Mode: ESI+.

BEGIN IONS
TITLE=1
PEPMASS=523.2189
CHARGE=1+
117.0708 22 C9H9+
143.0871 13 C11H11+
157.1016 6 C12H13+
159.1174 7 C12H15+
201.1284 13 C14H17O+
223.1118 8
261.1112 12
283.1326 14
343.1540 12 C18H24NaO5+
403.1745 34
404.1748 8
463.1974 86
464.2011 16
465.2035 7
520.3035 18
520.3451 18
521.3483 83
523.2192 100 C24H36NaO11+ (precursor)
END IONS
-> Ion C24H36NaO11+, likely [M+Na]+ of C24H36O11; structure open. RT 5.0 min.

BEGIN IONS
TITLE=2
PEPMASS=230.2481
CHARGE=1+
58.0665 11 C3H8N+
81.0705 6 C6H9+
105.0347 16
112.9923 3
131.0040 6
145.0161 4
149.0129 4
152.0583 3
153.0711 5
163.0290 3
189.0455 5
209.0612 6
212.2369 41 C14H30N+ (loss of H2O)
213.2437 5
215.0222 3
225.0443 3
227.0561 5
230.2475 100 C14H32NO+ (precursor)
END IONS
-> Ion formula C14H32NO+; adduct and structure open. RT 5.6 min.

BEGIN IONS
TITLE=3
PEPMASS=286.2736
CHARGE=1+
81.0719 7 C6H9+
83.0521 9
93.0685 10 C7H9+
95.0835 8
105.0346 8
107.0841 8 C8H11+
119.0864 9 C9H11+
171.0277 7
195.1400 8
212.9200 7
227.1977 13
229.0775 15
238.2513 52 C16H32N+ (loss of CH4O2)
247.0870 7
250.2529 39 C17H32N+ (loss of 2 H2O)
251.2522 10
268.2622 100 C17H34NO+ (loss of H2O)
269.2654 10
END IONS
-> Ion C17H36NO2+, likely [M+H]+ of C17H35NO2; structure open. RT 5.9 min.

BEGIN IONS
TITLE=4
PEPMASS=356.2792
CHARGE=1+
85.0289 100 C4H5O2+
87.0445 17 C4H7O2+
105.0336 22 C7H5O+
121.1009 5 C9H13+
133.1015 7 C10H13+
144.1021 14 C7H14NO2+
147.0439 17 C9H7O2+
149.0601 32 C9H9O2+
163.0761 7 C10H11O2+
191.0699 33
195.1738 41 C13H23O+
196.1808 7
213.1853 43 C13H25O2+
262.2180 9 C17H28NO+ (loss of C3H10O3)
297.2065 39 C17H29O4+ (loss of C3H9N)
298.2120 6
308.2236 6 C18H30NO3+ (loss of C2H8O)
356.2784 18 C20H38NO4+ (precursor)
END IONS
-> Fragments are those of a acylcarnitine. Mass fits CAR 13:1, C20H37NO4, as [M+H]+. RT 5.7 min.

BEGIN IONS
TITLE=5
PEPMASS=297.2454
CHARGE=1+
67.0559 11 C5H7+
79.0556 10 C6H7+
81.0710 32 C6H9+
83.0863 9 C6H11+
93.0702 15 C7H9+
95.0868 57 C7H11+
107.0872 13 C8H11+
109.1024 31 C8H13+
121.1024 15 C9H13+
135.1179 18 C10H15+
153.1292 20 C10H17O+
155.1449 17 C10H19O+
169.1239 65 C10H17O2+
169.1602 37 C11H21O+
170.1279 7
183.1400 100 C11H19O2+
184.1421 8
251.2394 16 C17H31O+ (loss of CH2O2)
END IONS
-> Ion formula C18H33O3+; adduct and structure open. RT 7.0 min.

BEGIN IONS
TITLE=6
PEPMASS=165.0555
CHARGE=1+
77.0405 7 C6H5+ (loss of C3H4O3)
84.9605 92
93.0355 7 C6H5O+ (loss of C3H4O2)
102.9695 15
105.0355 34 C7H5O+ (loss of C2H4O2)
106.0382 6
111.0434 8 C6H7O2+ (loss of C3H2O)
120.9808 5
121.0298 100 C7H5O2+ (loss of C2H4O)
122.0318 8
123.0104 6
142.9859 6
145.0194 7
165.0559 20 C9H9O3+ (precursor)
END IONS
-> Ion formula C9H9O3+; adduct and structure open. RT 5.1 min.

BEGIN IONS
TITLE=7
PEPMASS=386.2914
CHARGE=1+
81.0691 5 C6H9+
85.0287 81 C4H5O2+
95.0857 18 C7H11+
109.1017 12 C8H13+
125.0586 7 C7H9O2+
135.1173 6 C10H15+
144.1034 18 C7H14NO2+
145.0500 12 C6H9O4+
149.0596 6 C9H9O2+
159.1187 6 C12H15+
189.1650 6 C14H21+
215.0940 7 C10H15O5+
229.1106 34
230.1153 13
231.1236 10 C11H19O5+
245.0734 6
384.3193 6
386.2917 100 C21H40NO5+ (precursor)
END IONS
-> [M+H]+ of CAR 14:1;O, C21H39NO5 (rule-based lipid annotation). RT 5.3 min.

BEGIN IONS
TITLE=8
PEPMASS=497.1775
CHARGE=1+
89.0602 1
129.0524 3 C4H10NaO3+
133.0867 1
157.0837 1
233.0779 25 C11H14NaO4+
234.0817 3
261.1081 1 C13H18NaO4+
277.0677 7 C12H14NaO6+
278.0700 1
305.1007 1
375.1414 1
381.0045 1
381.0938 23 C19H18NaO7+
382.0973 5
383.1014 1
495.2638 1
495.2990 1
497.1775 100 C25H30NaO9+ (precursor)
END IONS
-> Ion C25H30NaO9+, likely [M+Na]+ of C25H30O9; structure open. Likely class: Benzene and substituted derivatives. RT 5.7 min.

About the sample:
Organism or sample type: Homo sapiens
Instrument: impact
Material: feces
Clinical group: healthy
Method: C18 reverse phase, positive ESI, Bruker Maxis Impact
Extract: methanol-water (1:1)
Dataset: SEED Grants - - Fecal
Keywords: GNPS, SEED Grants, Metabolomics, Fecal
